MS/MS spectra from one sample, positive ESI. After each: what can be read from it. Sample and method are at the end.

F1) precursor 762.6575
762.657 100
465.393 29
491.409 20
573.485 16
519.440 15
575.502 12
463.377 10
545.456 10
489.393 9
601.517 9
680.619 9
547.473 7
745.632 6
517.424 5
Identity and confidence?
The ion is C47H88NO6+. (p = 1.00). RT = 9.2 min.
Peaks: m/z 762.657 C47H88NO6+ precursor; m/z 745.632 C47H85O6+ loss of NH3; m/z 680.619 C42H82NO5+ loss of C5H6O; m/z 601.517 C39H69O4+; m/z 575.502 C37H67O4+; m/z 573.485 C37H65O4+; m/z 547.473 C35H63O4+; m/z 545.456 C35H61O4+; m/z 519.440 C33H59O4+; m/z 517.424 C33H57O4+; m/z 491.409 C31H55O4+; m/z 489.393 C31H53O4+; m/z 465.393 C29H53O4+; m/z 463.377 C29H51O4+

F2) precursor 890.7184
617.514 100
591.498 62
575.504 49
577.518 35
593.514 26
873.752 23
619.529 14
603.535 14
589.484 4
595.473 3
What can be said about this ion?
Best ion formula, uncertain: C57H96NO6+. RT = 9.5 min.
Peaks: m/z 619.529 C39H71O5+; m/z 617.514 C39H69O5+; m/z 603.535 C39H71O4+; m/z 593.514 C37H69O5+; m/z 591.498 C37H67O5+; m/z 589.484 C37H65O5+; m/z 577.518 C37H69O4+; m/z 575.504 C37H67O4+

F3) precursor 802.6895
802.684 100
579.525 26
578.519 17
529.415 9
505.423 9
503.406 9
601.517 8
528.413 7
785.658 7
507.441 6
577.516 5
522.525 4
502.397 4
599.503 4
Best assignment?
Precursor ion composition C50H92NO6+; no structure assigned. RT = 9.5 min.
Peaks: m/z 802.684 C50H92NO6+ precursor; m/z 601.517 C39H69O4+; m/z 599.503 C39H67O4+; m/z 577.516 C37H69O4+; m/z 529.415 C33H55NO4+•; m/z 522.525 C34H68NO2+; m/z 507.441 C32H59O4+; m/z 505.423 C32H57O4+

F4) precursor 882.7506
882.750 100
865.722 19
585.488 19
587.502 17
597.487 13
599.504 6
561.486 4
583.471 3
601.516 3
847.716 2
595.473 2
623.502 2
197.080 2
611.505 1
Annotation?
Level 3: TG 53:6 | C56H96O6 | [M+NH4]+. Sum composition; the individual chains are not resolved. RT = 9.9 min.
Peaks: m/z 882.750 C56H100NO6+ precursor; m/z 847.716 C56H95O5+ loss of H2O + NH3; m/z 623.502 C41H67O4+; m/z 611.505 C40H67O4+; m/z 601.516 C39H69O4+; m/z 599.504 C39H67O4+; m/z 597.487 C39H65O4+; m/z 595.473 C39H63O4+; m/z 587.502 C38H67O4+; m/z 585.488 C38H65O4+; m/z 583.471 C38H63O4+; m/z 561.486 C36H65O4+

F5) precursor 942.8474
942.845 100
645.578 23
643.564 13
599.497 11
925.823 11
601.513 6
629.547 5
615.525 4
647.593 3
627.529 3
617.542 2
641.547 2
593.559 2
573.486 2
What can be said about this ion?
Tentative: TG 57:4 (C60H108O6, [M+NH4]+). RT = 10.8 min.
Peaks: m/z 942.845 C60H112NO6+ precursor; m/z 643.564 C42H75O4+; m/z 629.547 C41H73O4+; m/z 615.525 C39H69NO4+•

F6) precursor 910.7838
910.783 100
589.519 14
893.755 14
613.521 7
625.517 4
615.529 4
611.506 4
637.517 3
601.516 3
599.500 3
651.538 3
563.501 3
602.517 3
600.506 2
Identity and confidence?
The ion is C58H104NO6+. (p = 0.99). RT = 10.2 min.
Peaks: m/z 910.783 C58H104NO6+ precursor; m/z 893.755 C58H101O6+ loss of NH3; m/z 651.538 C43H71O4+; m/z 637.517 C42H69O4+; m/z 625.517 C41H69O4+; m/z 613.521 C40H69O4+; m/z 611.506 C40H67O4+; m/z 602.517 C38H68NO4+; m/z 601.516 C39H69O4+; m/z 599.500 C39H67O4+; m/z 589.519 C38H69O4+; m/z 563.501 C36H67O4+

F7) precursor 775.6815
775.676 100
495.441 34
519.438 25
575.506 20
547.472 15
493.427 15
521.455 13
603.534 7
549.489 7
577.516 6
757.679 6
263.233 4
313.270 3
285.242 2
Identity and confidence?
Ion C49H91O6+, likely [M+H]+ of C49H90O6; structure open. (p = 0.98). RT = 9.8 min.
Peaks: m/z 775.676 C49H91O6+ precursor; m/z 603.534 C39H71O4+; m/z 577.516 C37H69O4+; m/z 575.506 C37H67O4+; m/z 549.489 C35H65O4+; m/z 547.472 C35H63O4+; m/z 521.455 C33H61O4+; m/z 519.438 C33H59O4+; m/z 495.441 C31H59O4+; m/z 493.427 C31H57O4+; m/z 285.242 C17H33O3+

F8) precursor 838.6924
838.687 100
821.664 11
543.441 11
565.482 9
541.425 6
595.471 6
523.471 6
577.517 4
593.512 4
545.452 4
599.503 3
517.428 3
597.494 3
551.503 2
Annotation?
The ion is C53H92NO6+. (p = 0.96). RT = 9.3 min.
Peaks: m/z 838.687 C53H92NO6+ precursor; m/z 821.664 C53H89O6+ loss of NH3; m/z 599.503 C39H67O4+; m/z 595.471 C39H63O4+; m/z 593.512 C37H69O5+; m/z 577.517 C37H69O4+; m/z 565.482 C35H65O5+; m/z 551.503 C35H67O4+; m/z 543.441 C35H59O4+; m/z 541.425 C35H57O4+; m/z 523.471 C33H63O4+

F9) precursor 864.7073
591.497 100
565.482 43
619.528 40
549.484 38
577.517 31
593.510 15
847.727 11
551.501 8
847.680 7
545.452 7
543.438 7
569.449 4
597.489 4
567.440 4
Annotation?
Best ion formula, uncertain: C55H94NO6+. RT = 9.4 min.
Peaks: m/z 847.680 C55H91O6+ loss of NH3; m/z 619.528 C39H71O5+; m/z 591.497 C37H67O5+; m/z 577.517 C37H69O4+; m/z 565.482 C35H65O5+; m/z 551.501 C35H67O4+

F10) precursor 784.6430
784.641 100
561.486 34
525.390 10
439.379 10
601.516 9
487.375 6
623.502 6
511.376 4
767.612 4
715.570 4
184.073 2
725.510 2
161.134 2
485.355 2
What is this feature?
triacylglycerol; TG 46:6; C49H82O6; [M+NH4]+. RT = 9.1 min.
Peaks: m/z 784.641 C49H86NO6+ precursor; m/z 623.502 C41H67O4+; m/z 601.516 C39H69O4+; m/z 561.486 C36H65O4+; m/z 511.376 C33H51O4+; m/z 439.379 C27H51O4+

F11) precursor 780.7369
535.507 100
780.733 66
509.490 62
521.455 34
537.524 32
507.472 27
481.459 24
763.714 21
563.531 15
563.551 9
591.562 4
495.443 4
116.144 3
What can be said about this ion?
[M+NH4]+ of TG O-46:1, C49H94O5; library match, given at the level the spectrum supports. Sum composition; the individual chains are not resolved. RT = 10.4 min.
Peaks: m/z 537.524 C35H69O3+; m/z 535.507 C35H67O3+; m/z 495.443 C31H59O4+; m/z 481.459 C31H61O3+

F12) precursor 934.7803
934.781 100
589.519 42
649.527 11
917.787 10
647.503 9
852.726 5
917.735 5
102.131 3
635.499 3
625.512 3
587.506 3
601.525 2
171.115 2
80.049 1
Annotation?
The ion is C60H104NO6+. (p = 1.00). RT = 10.2 min.
Peaks: m/z 934.781 C60H104NO6+ precursor; m/z 917.787 C60H103NO5+•; m/z 852.726 C58H94NO3+ loss of C2H10O3; m/z 649.527 C39H71NO6+•; m/z 647.503 C43H67O4+; m/z 589.519 C38H69O4+

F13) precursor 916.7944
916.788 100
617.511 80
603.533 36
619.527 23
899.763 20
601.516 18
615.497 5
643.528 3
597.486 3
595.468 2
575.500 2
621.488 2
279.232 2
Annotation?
Level 4: C57H106NO7+. RT = 9.6 min.
Peaks: m/z 916.788 C57H106NO7+ precursor; m/z 619.527 C39H71O5+; m/z 617.511 C39H69O5+; m/z 615.497 C39H67O5+; m/z 603.533 C39H71O4+; m/z 601.516 C39H69O4+

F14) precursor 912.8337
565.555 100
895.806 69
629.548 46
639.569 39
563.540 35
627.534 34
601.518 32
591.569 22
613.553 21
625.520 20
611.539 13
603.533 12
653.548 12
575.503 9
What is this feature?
Ion C59H110NO5+, likely [M+NH4]+ of C59H106O5; structure open. (p = 0.98). RT = 10.9 min.
Peaks: m/z 639.569 C43H75O3+; m/z 629.548 C41H73O4+; m/z 627.534 C41H71O4+; m/z 613.553 C41H73O3+; m/z 611.539 C41H71O3+; m/z 603.533 C39H71O4+; m/z 601.518 C39H69O4+; m/z 591.569 C39H75O3+; m/z 575.503 C37H67O4+; m/z 565.555 C37H73O3+; m/z 563.540 C37H71O3+

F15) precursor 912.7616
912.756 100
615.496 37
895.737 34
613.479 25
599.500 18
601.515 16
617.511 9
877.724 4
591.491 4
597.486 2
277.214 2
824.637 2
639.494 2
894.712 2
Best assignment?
[M+NH4]+ of C57H98O7. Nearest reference: TG 54:6;O; the fit is partial. RT = 9.2 min.
Peaks: m/z 912.756 C57H102NO7+ precursor; m/z 895.737 C57H99O7+ loss of NH3; m/z 615.496 C39H67O5+; m/z 613.479 C39H65O5+

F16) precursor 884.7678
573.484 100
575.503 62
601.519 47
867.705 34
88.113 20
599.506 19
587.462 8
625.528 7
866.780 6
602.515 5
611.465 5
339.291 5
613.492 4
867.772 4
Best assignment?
The ion is C56H102NO6+. Likely class: Glycerolipids. (p = 0.99). RT = 9.5 min.
Peaks: m/z 602.515 C38H68NO4+; m/z 601.519 C39H69O4+; m/z 599.506 C39H67O4+; m/z 575.503 C37H67O4+; m/z 573.484 C37H65O4+; m/z 339.291 C21H39O3+

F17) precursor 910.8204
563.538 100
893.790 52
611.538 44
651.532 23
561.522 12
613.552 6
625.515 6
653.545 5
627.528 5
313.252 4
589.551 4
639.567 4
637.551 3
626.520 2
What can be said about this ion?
Best ion formula, uncertain: C59H108NO5+. RT = 10.7 min.
Peaks: m/z 613.552 C41H73O3+; m/z 611.538 C41H71O3+; m/z 563.538 C37H71O3+; m/z 561.522 C37H69O3+; m/z 313.252 C22H33O+

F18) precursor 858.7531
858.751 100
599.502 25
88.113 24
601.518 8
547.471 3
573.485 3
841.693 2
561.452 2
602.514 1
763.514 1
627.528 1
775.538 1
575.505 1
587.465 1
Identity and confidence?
The ion is C54H100NO6+. (p = 0.91). RT = 9.3 min.
Peaks: m/z 858.751 C54H100NO6+ precursor; m/z 602.514 C38H68NO4+; m/z 601.518 C39H69O4+; m/z 599.502 C39H67O4+; m/z 575.505 C37H67O4+; m/z 573.485 C37H65O4+; m/z 561.452 C35H61O5+; m/z 547.471 C35H63O4+

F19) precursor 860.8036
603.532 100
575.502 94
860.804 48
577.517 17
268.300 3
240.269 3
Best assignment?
Ion C55H106NO5+, likely [M+NH4]+ of C55H102O5; structure open. (p = 0.97). RT = 10.9 min.
Peaks: m/z 860.804 C55H106NO5+ precursor; m/z 603.532 C39H71O4+; m/z 577.517 C37H69O4+; m/z 575.502 C37H67O4+

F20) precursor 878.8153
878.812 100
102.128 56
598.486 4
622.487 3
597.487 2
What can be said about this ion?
The ion is C55H108NO6+. (p = 0.97). RT = 10.1 min

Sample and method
Organism or sample type: Homo sapiens
Method: QTOF positive mode
Material: subcutaneous adipose tissue
Treatment: one hour after acute exercise
Data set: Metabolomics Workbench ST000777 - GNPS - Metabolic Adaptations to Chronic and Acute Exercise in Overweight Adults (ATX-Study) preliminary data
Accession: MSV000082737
